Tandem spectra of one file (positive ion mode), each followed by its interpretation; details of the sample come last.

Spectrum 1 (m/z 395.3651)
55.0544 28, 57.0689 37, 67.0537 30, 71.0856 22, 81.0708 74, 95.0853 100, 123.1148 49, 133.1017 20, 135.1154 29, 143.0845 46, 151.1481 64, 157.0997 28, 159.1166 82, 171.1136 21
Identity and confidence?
Ion formula C29H47+; adduct and structure open. Retention time: 18.9 min.
Peak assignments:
55.0544 = C4H7+
57.0689 = C4H9+
67.0537 = C5H7+
71.0856 = C5H11+
81.0708 = C6H9+
95.0853 = C7H11+
133.1017 = C10H13+
151.1481 = C11H19+
159.1166 = C12H15+

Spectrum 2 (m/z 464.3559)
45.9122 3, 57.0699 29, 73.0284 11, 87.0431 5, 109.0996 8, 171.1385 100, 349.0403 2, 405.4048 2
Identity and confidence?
Tetraethylene glycol di(2-ethylhexanoate), CCCCC(CC)C(=O)OCCOCCOCCOCCOC(=O)C(CC)CCCC; C24H46O7, [M+NH4]+. No standard was run. Class: Fatty Acyls. Retention time: 19.0 min.
Ranked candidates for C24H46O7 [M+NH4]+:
Tetraethylene glycol di(2-ethylhexanoate), CCCCC(CC)C(=O)OCCOCCOCCOCCOC(=O)C(CC)CCCC (90%)
not listed (10%)
Peak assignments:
57.0699 = C4H9+
73.0284 = C3H5O2+
87.0431 = C4H7O2+
171.1385 = C10H19O2+

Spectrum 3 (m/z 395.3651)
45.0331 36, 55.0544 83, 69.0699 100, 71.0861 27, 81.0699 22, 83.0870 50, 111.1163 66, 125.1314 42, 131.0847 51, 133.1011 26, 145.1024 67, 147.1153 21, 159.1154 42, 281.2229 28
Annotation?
Ion formula C29H47+; adduct and structure open. Retention time: 19.6 min.
Peak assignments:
55.0544 = C4H7+
69.0699 = C5H9+
71.0861 = C5H11+
81.0699 = C6H9+
111.1163 = C8H15+
131.0847 = C10H11+
133.1011 = C10H13+

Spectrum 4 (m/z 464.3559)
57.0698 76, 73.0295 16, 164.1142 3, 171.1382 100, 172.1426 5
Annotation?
Tetraethylene glycol di(2-ethylhexanoate), CCCCC(CC)C(=O)OCCOCCOCCOCCOC(=O)C(CC)CCCC; C24H46O7, [M+NH4]+. No standard was run. Class: Fatty Acyls. Retention time: 19.5 min.
Ranked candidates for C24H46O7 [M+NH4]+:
Tetraethylene glycol di(2-ethylhexanoate), CCCCC(CC)C(=O)OCCOCCOCCOCCOC(=O)C(CC)CCCC (91%)
not listed (9%)
Peak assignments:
57.0698 = C4H9+
171.1382 = C10H19O2+

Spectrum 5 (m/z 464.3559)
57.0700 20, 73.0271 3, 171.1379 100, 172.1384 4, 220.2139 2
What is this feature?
Tetraethylene glycol di(2-ethylhexanoate), CCCCC(CC)C(=O)OCCOCCOCCOCCOC(=O)C(CC)CCCC; C24H46O7, [M+NH4]+. No standard was run. Class: Fatty Acyls. Retention time: 19.3 min.
Ranked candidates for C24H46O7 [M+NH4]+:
Tetraethylene glycol di(2-ethylhexanoate), CCCCC(CC)C(=O)OCCOCCOCCOCCOC(=O)C(CC)CCCC (91%)
not listed (9%)
Peak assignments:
57.0700 = C4H9+
171.1379 = C10H19O2+

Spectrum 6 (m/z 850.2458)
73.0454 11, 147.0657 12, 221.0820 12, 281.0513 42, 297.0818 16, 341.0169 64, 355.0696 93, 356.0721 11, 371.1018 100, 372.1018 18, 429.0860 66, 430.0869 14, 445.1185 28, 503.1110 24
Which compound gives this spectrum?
Not annotated. Retention time: 19.5 min.

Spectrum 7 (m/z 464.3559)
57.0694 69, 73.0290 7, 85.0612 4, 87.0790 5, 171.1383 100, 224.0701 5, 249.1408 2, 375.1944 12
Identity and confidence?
Tetraethylene glycol di(2-ethylhexanoate), CCCCC(CC)C(=O)OCCOCCOCCOCCOC(=O)C(CC)CCCC; C24H46O7, [M+NH4]+. No standard was run. Class: Fatty Acyls. Retention time: 19.5 min.
Ranked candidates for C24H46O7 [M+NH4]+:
Tetraethylene glycol di(2-ethylhexanoate), CCCCC(CC)C(=O)OCCOCCOCCOCCOC(=O)C(CC)CCCC (90%)
not listed (10%)
Peak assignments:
57.0694 = C4H9+
73.0290 = C3H5O2+
171.1383 = C10H19O2+

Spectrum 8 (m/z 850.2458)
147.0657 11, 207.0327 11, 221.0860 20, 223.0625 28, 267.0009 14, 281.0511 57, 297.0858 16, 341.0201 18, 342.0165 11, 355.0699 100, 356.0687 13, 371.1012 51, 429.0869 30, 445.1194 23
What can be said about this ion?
No annotation. Retention time: 19.5 min.

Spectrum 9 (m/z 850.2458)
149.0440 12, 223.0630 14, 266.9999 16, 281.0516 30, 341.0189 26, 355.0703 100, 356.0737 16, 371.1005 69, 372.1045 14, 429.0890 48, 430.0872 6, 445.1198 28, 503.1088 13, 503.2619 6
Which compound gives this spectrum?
Not annotated. Retention time: 19.5 min.

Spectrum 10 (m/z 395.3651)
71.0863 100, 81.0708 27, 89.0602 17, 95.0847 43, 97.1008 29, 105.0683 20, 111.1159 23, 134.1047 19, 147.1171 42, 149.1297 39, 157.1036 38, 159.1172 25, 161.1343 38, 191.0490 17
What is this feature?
Ion formula C29H47+; adduct and structure open. Class: Steroids and steroid derivatives. Retention time: 19.6 min.
Peak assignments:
71.0863 = C5H11+
81.0708 = C6H9+
95.0847 = C7H11+
97.1008 = C7H13+
111.1159 = C8H15+
147.1171 = C11H15+
159.1172 = C12H15+

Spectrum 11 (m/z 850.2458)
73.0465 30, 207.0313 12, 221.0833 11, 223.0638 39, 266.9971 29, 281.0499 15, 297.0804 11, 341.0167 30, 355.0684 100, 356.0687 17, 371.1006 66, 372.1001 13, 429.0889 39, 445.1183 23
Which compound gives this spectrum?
Unassigned. Retention time: 19.5 min.

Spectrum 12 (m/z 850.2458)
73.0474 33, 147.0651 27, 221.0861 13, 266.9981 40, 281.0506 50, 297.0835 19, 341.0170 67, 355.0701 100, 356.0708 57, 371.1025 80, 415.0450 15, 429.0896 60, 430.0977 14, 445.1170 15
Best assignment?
Not annotated. Retention time: 19.5 min.

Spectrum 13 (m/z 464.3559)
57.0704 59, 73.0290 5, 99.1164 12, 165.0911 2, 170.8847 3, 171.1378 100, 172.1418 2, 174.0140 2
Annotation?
Tetraethylene glycol di(2-ethylhexanoate), CCCCC(CC)C(=O)OCCOCCOCCOCCOC(=O)C(CC)CCCC; C24H46O7, [M+NH4]+. No standard was run. Class: Fatty Acyls. Retention time: 19.2 min.
Ranked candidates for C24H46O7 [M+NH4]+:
Tetraethylene glycol di(2-ethylhexanoate), CCCCC(CC)C(=O)OCCOCCOCCOCCOC(=O)C(CC)CCCC (90%)
not listed (10%)
Peak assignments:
57.0704 = C4H9+
73.0290 = C3H5O2+
99.1164 = C7H15+
171.1378 = C10H19O2+

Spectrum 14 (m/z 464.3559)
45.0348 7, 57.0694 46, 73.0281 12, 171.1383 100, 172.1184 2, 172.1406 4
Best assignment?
Tetraethylene glycol di(2-ethylhexanoate), CCCCC(CC)C(=O)OCCOCCOCCOCCOC(=O)C(CC)CCCC; C24H46O7, [M+NH4]+. No standard was run. Class: Fatty Acyls. Retention time: 19.0 min.
Ranked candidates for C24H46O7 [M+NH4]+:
Tetraethylene glycol di(2-ethylhexanoate), CCCCC(CC)C(=O)OCCOCCOCCOCCOC(=O)C(CC)CCCC (91%)
not listed (9%)
Peak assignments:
57.0694 = C4H9+
73.0281 = C3H5O2+
171.1383 = C10H19O2+

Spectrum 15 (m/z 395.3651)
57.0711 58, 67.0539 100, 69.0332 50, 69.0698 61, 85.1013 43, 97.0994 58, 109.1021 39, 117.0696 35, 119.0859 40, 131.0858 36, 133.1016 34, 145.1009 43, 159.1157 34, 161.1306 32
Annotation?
Ion formula C29H47+; adduct and structure open. Retention time: 18.9 min.
Peak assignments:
67.0539 = C5H7+
69.0698 = C5H9+
85.1013 = C6H13+
109.1021 = C8H13+
117.0696 = C9H9+
119.0859 = C9H11+
131.0858 = C10H11+
133.1016 = C10H13+
145.1009 = C11H13+

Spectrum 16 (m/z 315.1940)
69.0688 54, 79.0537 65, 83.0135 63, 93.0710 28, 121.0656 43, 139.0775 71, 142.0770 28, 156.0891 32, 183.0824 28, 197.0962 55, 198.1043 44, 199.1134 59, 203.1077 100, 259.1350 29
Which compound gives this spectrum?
Ion formula C20H27O3+; adduct and structure open. Retention time: 21.1 min.
Peak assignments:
79.0537 = C6H7+
83.0135 = C4H3O2+
121.0656 = C8H9O+
142.0770 = C11H10+•
197.0962 = C14H13O+
198.1043 = C14H14O+•
203.1077 = C13H15O2+

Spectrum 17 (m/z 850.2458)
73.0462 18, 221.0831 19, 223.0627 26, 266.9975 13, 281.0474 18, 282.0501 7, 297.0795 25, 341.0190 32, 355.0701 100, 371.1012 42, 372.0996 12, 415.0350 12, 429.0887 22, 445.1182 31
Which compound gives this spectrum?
Unassigned. Retention time: 19.4 min.

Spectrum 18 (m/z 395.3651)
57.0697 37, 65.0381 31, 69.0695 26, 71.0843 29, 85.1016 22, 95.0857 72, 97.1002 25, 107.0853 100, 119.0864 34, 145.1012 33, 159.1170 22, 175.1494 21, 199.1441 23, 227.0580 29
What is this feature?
Ion formula C29H47+; adduct and structure open. Retention time: 18.9 min.
Peak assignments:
57.0697 = C4H9+
65.0381 = C5H5+
69.0695 = C5H9+
85.1016 = C6H13+
95.0857 = C7H11+
107.0853 = C8H11+
119.0864 = C9H11+
145.1012 = C11H13+
159.1170 = C12H15+

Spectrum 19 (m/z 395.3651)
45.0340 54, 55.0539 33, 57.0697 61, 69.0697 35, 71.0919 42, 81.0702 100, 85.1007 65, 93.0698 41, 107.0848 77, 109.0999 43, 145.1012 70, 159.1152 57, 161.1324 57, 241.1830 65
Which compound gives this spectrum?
Ion formula C29H47+; adduct and structure open. Retention time: 19.0 min.
Peak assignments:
55.0539 = C4H7+
57.0697 = C4H9+
69.0697 = C5H9+
81.0702 = C6H9+
85.1007 = C6H13+
93.0698 = C7H9+
107.0848 = C8H11+
145.1012 = C11H13+
161.1324 = C12H17+

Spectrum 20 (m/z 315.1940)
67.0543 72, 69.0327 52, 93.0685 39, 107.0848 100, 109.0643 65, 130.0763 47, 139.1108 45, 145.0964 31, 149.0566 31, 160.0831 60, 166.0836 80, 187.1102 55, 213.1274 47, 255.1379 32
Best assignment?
Ion formula C20H27O3+; adduct and structure open. Retention time: 20.9 min.
Ranked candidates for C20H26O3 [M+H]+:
4-Oxoretinoic acid, CC(C=CC1=C(C)C(=O)CCC1(C)C)=CC=CC(C)=CC(=O)O (9%)
Momilactone A, C=CC1(C)CCC2C(=CC3OC(=O)C4(C)C(=O)CCC2(C)C34)C1 (5%)
not listed (86%)
Peak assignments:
67.0543 = C5H7+
69.0327 = C4H5O+
107.0848 = C8H11+
109.0643 = C7H9O+
139.1108 = C9H15O+
213.1274 = C15H17O+
255.1379 = C17H19O2+ loss of C3H8O

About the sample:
Species: Sandwithia guyanensis
Instrument: 6520 Quadrupole Time-of-Flight LC/MS
Preparation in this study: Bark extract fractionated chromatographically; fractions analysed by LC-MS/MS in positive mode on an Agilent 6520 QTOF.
This injection: material: bark; fraction: F5
Dataset: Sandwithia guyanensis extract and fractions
Keywords: Sandwithia, Euphorbiaceae
Repository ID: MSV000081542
